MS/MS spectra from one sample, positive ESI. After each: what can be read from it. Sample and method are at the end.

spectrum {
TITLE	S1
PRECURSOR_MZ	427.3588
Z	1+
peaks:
- 95.0864 [11] = C7H11+
- 107.0860 [13] = C8H11+
- 109.1031 [9]
- 119.0867 [14] = C9H11+
- 121.1017 [15] = C9H13+
- 133.1023 [17] = C10H13+
- 135.1166 [31] = C10H15+
- 145.1009 [10] = C11H13+
- 147.1180 [22] = C11H15+
- 149.1328 [27] = C11H17+
- 159.1177 [11] = C12H15+
- 161.1332 [18] = C12H17+
- 163.1493 [34] = C12H19+
- 175.1490 [13] = C13H19+
- 177.1640 [29] = C13H21+
- 187.1490 [27] = C14H19+
- 189.1654 [45] = C14H21+
- 191.1799 [13] = C14H23+
- 193.1583 [10] = C13H21O+
- 201.1645 [25] = C15H21+
- 203.1793 [9] = C15H23+
- 205.1594 [100] = C14H21O+
- 206.1631 [19]
- 207.1754 [58] = C14H23O+
- 208.1777 [10]
- 215.1787 [21] = C16H23+
- 219.1754 [19] = C15H23O+
- 229.1950 [15] = C17H25+
- 241.1966 [9] = C18H25+
- 255.2108 [25] = C19H27+
- 256.2133 [9]
- 269.2270 [17] = C20H29+
- 391.3386 [12] = C29H43+
- 409.3492 [46] = C29H45O+
- 410.3534 [14]
- 427.3587 [32] = C29H47O2+ precursor
}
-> Composition C29H47O2+; not identified further. Likely class: Prenol lipids. Observed at 476 s.

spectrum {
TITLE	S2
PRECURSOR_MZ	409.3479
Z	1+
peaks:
- 95.0882 [14]
- 107.0856 [30] = C8H11+
- 109.1021 [20] = C8H13+
- 119.0863 [15] = C9H11+
- 121.1017 [19] = C9H13+
- 133.1026 [26] = C10H13+
- 135.1178 [33] = C10H15+
- 145.1011 [19] = C11H13+
- 147.1192 [19]
- 149.1334 [85] = C11H17+
- 157.1024 [15] = C12H13+
- 159.1167 [22] = C12H15+
- 161.1339 [23] = C12H17+
- 163.1491 [58] = C12H19+
- 173.1341 [15] = C13H17+
- 175.1489 [19] = C13H19+
- 177.1657 [23] = C13H21+
- 187.1485 [46] = C14H19+
- 189.1636 [38] = C14H21+
- 201.1616 [23]
- 203.1794 [28] = C15H23+
- 213.1636 [33] = C16H21+
- 215.1789 [100] = C16H23+
- 216.1852 [16]
- 227.1806 [21] = C17H23+
- 229.1950 [55] = C17H25+
- 241.1934 [35]
- 243.2120 [24] = C18H27+
- 253.1999 [18]
- 255.2101 [96] = C19H27+
- 256.2155 [16]
- 257.2272 [18] = C19H29+
- 269.2269 [44] = C20H29+
- 391.3363 [61] = C29H43+
- 392.3431 [19] = C29H44+•
- 409.3492 [97] = C29H45O+ precursor
}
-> Composition C29H45O+; not identified further. Possibly an in-source product of S1. Observed at 477 s.

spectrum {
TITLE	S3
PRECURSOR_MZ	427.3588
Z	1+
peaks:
- 95.0862 [31] = C7H11+
- 107.0861 [26] = C8H11+
- 109.1018 [21] = C8H13+
- 119.0866 [19] = C9H11+
- 121.1026 [47] = C9H13+
- 123.1173 [21] = C9H15+
- 133.1030 [36]
- 135.1184 [76] = C10H15+
- 147.1163 [24] = C11H15+
- 149.1335 [50] = C11H17+
- 161.1331 [23] = C12H17+
- 163.1489 [41] = C12H19+
- 175.1488 [34] = C13H19+
- 177.1642 [50] = C13H21+
- 187.1499 [46] = C14H19+
- 189.1642 [54] = C14H21+
- 191.1803 [88] = C14H23+
- 201.1642 [20] = C15H21+
- 203.1451 [22] = C14H19O+
- 203.1805 [34] = C15H23+
- 205.1587 [42] = C14H21O+
- 207.1747 [36] = C14H23O+
- 229.1962 [19] = C17H25+
- 231.2119 [26] = C17H27+
- 243.2123 [30] = C18H27+
- 245.2277 [76] = C18H29+
- 255.2123 [20] = C19H27+
- 257.2265 [25] = C19H29+
- 259.2416 [25] = C19H31+
- 381.3530 [100] = C28H45+
- 382.3560 [34]
- 391.3369 [25] = C29H43+
- 399.3629 [35] = C28H47O+
- 409.3486 [67] = C29H45O+
- 425.3459 [49]
- 427.3596 [37] = C29H47O2+ precursor
}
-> Composition C29H47O2+; not identified further. Observed at 500 s.

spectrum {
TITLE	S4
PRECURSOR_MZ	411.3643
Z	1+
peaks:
- 93.0722 [7]
- 95.0864 [16] = C7H11+
- 105.0699 [10] = C8H9+
- 107.0869 [18] = C8H11+
- 109.1017 [14] = C8H13+
- 119.0877 [21]
- 121.1021 [20] = C9H13+
- 123.1196 [10]
- 133.1024 [35] = C10H13+
- 135.1171 [33] = C10H15+
- 147.1171 [28] = C11H15+
- 149.1327 [23] = C11H17+
- 151.1119 [6] = C10H15O+
- 159.1197 [7]
- 161.1338 [25] = C12H17+
- 163.1483 [36] = C12H19+
- 175.1495 [78] = C13H19+
- 176.1514 [12]
- 177.1648 [18] = C13H21+
- 187.1494 [10] = C14H19+
- 189.1642 [52] = C14H21+
- 190.1681 [6]
- 191.1796 [27] = C14H23+
- 201.1640 [7] = C15H21+
- 203.1809 [100] = C15H23+
- 204.1834 [15]
- 207.1752 [12] = C14H23O+
- 215.1804 [19] = C16H23+
- 217.1937 [6]
- 221.1903 [8] = C15H25O+
- 229.1948 [11] = C17H25+
- 231.2121 [6] = C17H27+
- 257.2299 [10]
- 337.2074 [9]
- 393.3567 [14]
- 411.3642 [12] = C29H47O+ precursor
}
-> Likely formula C29H46O ([M+H]+, ion C29H47O+). Observed at 555 s.
Candidates for C29H46O [M+H]+, with the chance of each: CC1(C)CCC2CCC3(C)C(=CCC4C5(C)CCC(=O)C(C)(C)C5CCC43C)C2C1, p=0.15 | CC1CCC2(C)CCC3(C)C(=CCC4C5(C)CCC(=O)C(C)C5CCC43C)C2C1C, p=0.03 | none of these, p=0.82

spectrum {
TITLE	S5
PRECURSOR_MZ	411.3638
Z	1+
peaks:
- 95.0867 [14] = C7H11+
- 105.0710 [10]
- 107.0863 [12] = C8H11+
- 109.1023 [16] = C8H13+
- 119.0860 [17] = C9H11+
- 121.1016 [18] = C9H13+
- 123.1178 [10] = C9H15+
- 133.1015 [29] = C10H13+
- 135.1172 [24] = C10H15+
- 147.1169 [27] = C11H15+
- 149.1330 [19] = C11H17+
- 151.1130 [6]
- 159.1165 [6] = C12H15+
- 161.1333 [22] = C12H17+
- 163.1488 [35] = C12H19+
- 173.1333 [5] = C13H17+
- 175.1489 [76] = C13H19+
- 176.1520 [11]
- 177.1644 [18] = C13H21+
- 187.1482 [9] = C14H19+
- 189.1642 [54] = C14H21+
- 190.1678 [9]
- 191.1798 [29] = C14H23+
- 201.1644 [8] = C15H21+
- 203.1803 [100] = C15H23+
- 204.1833 [17]
- 207.1753 [10] = C14H23O+
- 215.1796 [18] = C16H23+
- 217.1945 [7] = C16H25+
- 221.1915 [9] = C15H25O+
- 229.1944 [7] = C17H25+
- 231.2122 [7] = C17H27+
- 243.2117 [6]
- 257.2275 [11]
- 393.3532 [12] = C29H45+
- 411.3637 [14] = C29H47O+ precursor
}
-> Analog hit: Oleanolic acid | CC1(C)CCC2(C(=O)O)CCC3(C)C(=CCC4C5(C)CCC(O)C(C)(C)C5CCC43C)C2C1 | [M+H-H2O]+ | delta -27.9949 | -CO. Ion formula C29H47O+. The scaffold is a hypothesis. Observed at 524 s.

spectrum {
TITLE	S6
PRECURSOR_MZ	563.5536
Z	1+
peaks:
- 83.0870 [3]
- 95.0866 [3]
- 97.1019 [6] = C7H13+
- 100.0767 [2]
- 107.0859 [2]
- 109.1020 [3]
- 111.0814 [4] = C7H11O+
- 111.1169 [7] = C8H15+
- 114.0922 [6] = C6H12NO+
- 121.1016 [3]
- 123.1180 [3]
- 125.0967 [5] = C8H13O+
- 125.1337 [3]
- 128.1082 [8] = C7H14NO+
- 135.1179 [7] = C10H15+
- 137.1333 [3]
- 139.1100 [4]
- 142.1228 [2]
- 149.1347 [4]
- 156.1399 [2]
- 163.1497 [3]
- 170.1569 [3]
- 177.1644 [3]
- 184.1690 [2]
- 191.1803 [4]
- 198.1886 [3]
- 212.2012 [3]
- 226.2151 [2]
- 247.2435 [19] = C18H31+
- 248.2446 [4]
- 265.2522 [22] = C18H33O+
- 266.2567 [5]
- 282.2798 [100] = C18H36NO+
- 283.2845 [19]
- 284.2875 [2]
}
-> Composition C36H71N2O2+; not identified further. Likely class: Fatty Acyls. Observed at 511 s.

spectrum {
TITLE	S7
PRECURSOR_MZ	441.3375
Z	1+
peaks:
- 119.0862 [23] = C9H11+
- 121.1017 [15] = C9H13+
- 133.1031 [12]
- 135.1184 [43] = C10H15+
- 145.1013 [15] = C11H13+
- 147.1190 [14]
- 161.1345 [25]
- 163.1504 [17]
- 171.1193 [15]
- 173.1322 [21] = C13H17+
- 175.1510 [16]
- 177.1643 [12] = C13H21+
- 187.1484 [32] = C14H19+
- 189.1648 [50] = C14H21+
- 199.1494 [22] = C15H19+
- 203.1451 [12] = C14H19O+
- 207.1736 [13] = C14H23O+
- 213.1640 [12] = C16H21+
- 215.1789 [13] = C16H23+
- 217.1234 [22] = C14H17O2+
- 217.1592 [31] = C15H21O+
- 219.1393 [12] = C14H19O2+
- 227.1796 [16] = C17H23+
- 241.1917 [15]
- 338.1804 [12]
- 377.3196 [12] = C28H41+
- 387.3055 [35] = C29H39+
- 388.3122 [12] = C29H40+•
- 395.3362 [12]
- 405.3156 [100] = C29H41O+
- 406.3218 [39]
- 423.3300 [74] = C29H43O2+
- 424.3272 [21]
- 438.2355 [14]
- 439.3235 [33]
- 441.3372 [93] = C29H45O3+ precursor
}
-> Likely formula C29H44O3 ([M+H]+, ion C29H45O3+). Observed at 444 s.

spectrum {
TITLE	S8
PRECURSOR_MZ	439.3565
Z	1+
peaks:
- 95.0884 [15]
- 98.9843 [8]
- 107.0857 [16] = C8H11+
- 109.1023 [9] = C8H13+
- 119.0877 [9]
- 121.1021 [21] = C9H13+
- 123.1157 [8]
- 133.1036 [12]
- 135.1158 [19]
- 137.1341 [8] = C10H17+
- 149.1319 [18] = C11H17+
- 155.0119 [11]
- 159.0809 [9] = C11H11O+
- 159.1178 [15] = C12H15+
- 161.1342 [14] = C12H17+
- 163.1461 [14]
- 173.1347 [13]
- 175.1474 [9]
- 177.1676 [9]
- 187.1528 [10]
- 189.1650 [42] = C14H21+
- 191.1815 [9] = C14H23+
- 199.1150 [10]
- 201.1658 [12] = C15H21+
- 203.1465 [12]
- 203.1790 [12] = C15H23+
- 207.1768 [28] = C14H23O+
- 217.1232 [45] = C14H17O2+
- 231.1407 [8]
- 317.1782 [13]
- 335.1814 [12]
- 339.2910 [24]
- 421.3196 [11]
- 421.3495 [18] = C30H45O+
- 425.3451 [17] = C29H45O2+
- 439.3599 [100] = C30H47O2+ precursor
}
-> Composition C30H47O2+; not identified further. Observed at 466 s.

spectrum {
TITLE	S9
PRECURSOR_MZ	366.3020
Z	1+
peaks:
- 85.1033 [3]
- 97.0325 [3]
- 121.0544 [8]
- 124.0402 [100] = C6H6NO2+
- 125.0441 [7]
- 126.0573 [3]
- 138.0582 [5]
- 142.0516 [60] = C6H8NO3+
- 143.0541 [3]
- 348.2891 [9] = C22H38NO2+
- 349.2939 [3]
- 366.3018 [96] = C22H40NO3+ precursor
}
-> Likely formula C22H39NO3 ([M+H]+, ion C22H40NO3+). Observed at 513 s.

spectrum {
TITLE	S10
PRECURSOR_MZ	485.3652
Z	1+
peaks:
- 133.1039 [4]
- 135.1183 [6] = C10H15+
- 149.1326 [3]
- 163.1484 [5] = C12H19+
- 175.1515 [5]
- 177.1627 [5]
- 189.1653 [14] = C14H21+
- 190.1690 [8]
- 191.1801 [4] = C14H23+
- 199.1523 [3]
- 217.1591 [7] = C15H21O+
- 218.1646 [3]
- 231.1764 [3]
- 235.1709 [5] = C15H23O2+
- 245.1869 [4]
- 249.1866 [5] = C16H25O2+
- 253.1942 [4]
- 271.2084 [10] = C19H27O+
- 407.3368 [5]
- 408.3420 [3]
- 425.3432 [100] = C29H45O2+
- 426.2590 [5]
- 426.3460 [30]
- 427.3487 [11]
- 482.3734 [4]
- 483.3346 [6]
- 485.3649 [84] = C31H49O4+ precursor
}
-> Composition C31H49O4+; not identified further. Observed at 500 s.

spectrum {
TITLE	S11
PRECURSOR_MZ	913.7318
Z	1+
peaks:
- 149.1329 [2]
- 163.1490 [5] = C12H19+
- 175.1501 [2]
- 189.1637 [6] = C14H21+
- 191.1801 [55] = C14H23+
- 192.1835 [8]
- 201.1656 [2]
- 203.1801 [25] = C15H23+
- 204.1828 [4]
- 205.1956 [6] = C15H25+
- 217.1967 [6] = C16H25+
- 221.1912 [4]
- 231.2100 [3]
- 235.1696 [6] = C15H23O2+
- 247.1688 [4]
- 249.1853 [31] = C16H25O2+
- 250.1888 [5]
- 393.3530 [9] = C29H45+
- 394.3563 [4]
- 411.3638 [48] = C29H47O+
- 412.3670 [17]
- 413.3720 [3]
- 439.3588 [100] = C30H47O2+
- 440.3625 [30]
- 441.3665 [4]
- 457.3674 [2]
}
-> Composition C60H97O6+; not identified further. Observed at 503 s.

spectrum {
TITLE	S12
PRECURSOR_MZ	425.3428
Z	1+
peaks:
- 95.0864 [3] = C7H11+
- 107.0858 [3] = C8H11+
- 109.1005 [3] = C8H13+
- 119.0845 [5]
- 121.1001 [4]
- 133.1005 [3] = C10H13+
- 135.1165 [12] = C10H15+
- 144.0941 [3]
- 145.0990 [4]
- 147.1159 [5]
- 159.1164 [6] = C12H15+
- 161.1320 [5] = C12H17+
- 163.1526 [4]
- 173.1319 [6] = C13H17+
- 175.1477 [7] = C13H19+
- 177.1633 [3] = C13H21+
- 185.1352 [12]
- 187.1489 [8] = C14H19+
- 189.1645 [20] = C14H21+
- 191.1799 [3] = C14H23+
- 199.1485 [4] = C15H19+
- 201.1652 [6] = C15H21+
- 203.1432 [42] = C14H19O+
- 203.1765 [3]
- 204.1466 [6]
- 205.1568 [5]
- 207.1745 [15] = C14H23O+
- 208.1776 [3]
- 217.1598 [4] = C15H21O+
- 241.1945 [3] = C18H25+
- 243.2089 [4]
- 255.2113 [3] = C19H27+
- 271.2096 [4]
- 407.3373 [5]
- 409.3506 [4]
- 425.3435 [100] = C29H45O2+ precursor
}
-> Composition C29H45O2+; not identified further. Possibly formed in the source. Observed at 436 s.

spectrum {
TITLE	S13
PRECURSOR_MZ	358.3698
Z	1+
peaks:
- 70.0667 [1]
- 88.0776 [4]
- 102.0927 [3]
- 106.0865 [5]
- 314.3422 [3] = C20H44NO+
- 340.3592 [13] = C22H46NO+
- 341.3638 [3]
- 358.3698 [100] = C22H48NO2+ precursor
}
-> Composition C22H48NO2+; not identified further. Observed at 465 s.

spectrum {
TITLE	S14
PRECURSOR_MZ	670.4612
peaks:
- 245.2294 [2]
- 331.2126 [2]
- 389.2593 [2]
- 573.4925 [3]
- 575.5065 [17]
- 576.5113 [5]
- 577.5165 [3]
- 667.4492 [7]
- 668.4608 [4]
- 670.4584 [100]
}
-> No annotation. Observed at 559 s.

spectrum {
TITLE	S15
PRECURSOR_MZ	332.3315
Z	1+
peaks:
- 91.0546 [43] = C7H7+
- 119.0874 [4]
- 149.0625 [6]
- 212.2351 [4]
- 240.2700 [86] = C16H34N+
- 241.2738 [12]
- 332.3318 [100] = C23H42N+ precursor
}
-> Composition C23H42N+; not identified further. Likely class: Benzene and substituted derivatives. Observed at 454 s.

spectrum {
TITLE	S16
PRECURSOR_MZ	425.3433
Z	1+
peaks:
- 95.0863 [4] = C7H11+
- 107.0867 [4] = C8H11+
- 109.1031 [3]
- 111.0819 [3] = C7H11O+
- 119.0863 [3] = C9H11+
- 121.1025 [5] = C9H13+
- 133.1010 [3] = C10H13+
- 135.1172 [11] = C10H15+
- 147.1173 [5] = C11H15+
- 149.1318 [3]
- 161.1327 [6] = C12H17+
- 163.1499 [3] = C12H19+
- 173.1329 [3] = C13H17+
- 175.1483 [6] = C13H19+
- 177.1669 [3]
- 187.1466 [4]
- 189.1288 [4] = C13H17O+
- 189.1639 [7] = C14H21+
- 191.1802 [5] = C14H23+
- 199.1490 [3] = C15H19+
- 203.1437 [9] = C14H19O+
- 203.1790 [5] = C15H23+
- 205.1596 [6] = C14H21O+
- 217.1590 [19] = C15H21O+
- 218.1611 [3]
- 219.1734 [3]
- 231.1747 [3] = C16H23O+
- 245.1914 [9] = C17H25O+
- 259.2056 [3] = C18H27O+
- 271.2043 [3]
- 273.2228 [4] = C19H29O+
- 285.2223 [6] = C20H29O+
- 389.3231 [4] = C29H41+
- 407.3339 [23] = C29H43O+
- 408.3367 [9]
- 425.3434 [100] = C29H45O2+ precursor
}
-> Likely formula C29H44O2 ([M+H]+, ion C29H45O2+). Observed at 458 s.

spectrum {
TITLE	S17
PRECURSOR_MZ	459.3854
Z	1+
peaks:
- 107.0872 [8]
- 119.0881 [8]
- 121.1030 [14]
- 133.1020 [17] = C10H13+
- 135.1168 [29] = C10H15+
- 145.1024 [7] = C11H13+
- 147.1150 [7]
- 159.1151 [7]
- 161.1339 [13] = C12H17+
- 163.1479 [19] = C12H19+
- 164.1563 [9]
- 175.1514 [6]
- 177.1650 [14] = C13H21+
- 179.1448 [9] = C12H19O+
- 189.1632 [41] = C14H21+
- 190.1683 [11]
- 191.1807 [17] = C14H23+
- 201.1634 [34] = C15H21+
- 203.1818 [14]
- 207.1736 [46] = C14H23O+
- 208.1811 [12]
- 215.1793 [19] = C16H23+
- 219.1748 [100] = C15H23O+
- 220.1789 [19]
- 233.1875 [7]
- 243.2102 [9] = C18H27+
- 269.2280 [12] = C20H29+
- 405.3508 [14] = C30H45+
- 423.3662 [41] = C30H47O+
- 424.3629 [16]
- 441.3756 [84] = C30H49O2+
- 442.3775 [32]
- 443.3807 [7]
- 457.3448 [7]
- 457.3754 [7]
- 459.3872 [16] = C30H51O3+ precursor
}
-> Composition C30H51O3+; not identified further. Likely class: Prenol lipids. Observed at 536 s.

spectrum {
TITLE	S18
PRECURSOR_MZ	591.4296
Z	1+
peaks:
- 411.3642 [100] = C29H47O+
- 412.3671 [32]
- 413.3684 [5]
- 429.3733 [3]
- 589.4305 [18]
}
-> Likely formula C35H58O7 ([M+H]+, ion C35H59O7+). Observed at 512 s.
Candidates for C35H58O7 [M+H]+, with the chance of each: CCC(CCC(C)C1CCC2C3C(=O)C=C4CC(OC5OC(CO)C(O)C(O)C5O)CCC4(C)C3CCC12C)C(C)C, p=0.47 | none of these, p=0.53

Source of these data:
Source given for the study: food metagenome
MS platform: maXis
Run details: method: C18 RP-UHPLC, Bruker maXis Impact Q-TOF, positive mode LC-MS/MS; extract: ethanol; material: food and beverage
Study: Global Foodomics dataset 3500
